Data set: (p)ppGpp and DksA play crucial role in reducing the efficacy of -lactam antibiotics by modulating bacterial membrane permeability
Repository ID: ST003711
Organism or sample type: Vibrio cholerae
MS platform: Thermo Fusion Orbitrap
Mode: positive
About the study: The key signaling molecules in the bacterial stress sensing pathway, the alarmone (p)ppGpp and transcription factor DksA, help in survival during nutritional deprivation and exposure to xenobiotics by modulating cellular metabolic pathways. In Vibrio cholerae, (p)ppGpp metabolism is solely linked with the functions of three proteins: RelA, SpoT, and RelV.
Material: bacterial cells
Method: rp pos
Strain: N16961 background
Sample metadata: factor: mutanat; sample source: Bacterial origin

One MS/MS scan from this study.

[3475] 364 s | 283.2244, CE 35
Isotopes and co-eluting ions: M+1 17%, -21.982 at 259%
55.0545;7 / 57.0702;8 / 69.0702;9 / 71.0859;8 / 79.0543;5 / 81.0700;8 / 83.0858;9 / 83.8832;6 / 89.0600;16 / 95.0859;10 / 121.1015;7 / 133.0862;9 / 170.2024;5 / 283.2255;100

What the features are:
3475 (283.2244): Ion C15H32NaO3+, likely [M+Na]+ of C15H32O3; structure open. Likely class: Organooxygen compounds. Another ion of the same compound would help confirm this.
Peak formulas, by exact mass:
283.2255 precursor
121.1015 C9H13+
95.0859 C7H11+
83.0858 C6H11+
81.0700 C6H9+
79.0543 C6H7+
71.0859 C5H11+
69.0702 C5H9+
57.0702 C4H9+
55.0545 C4H7+
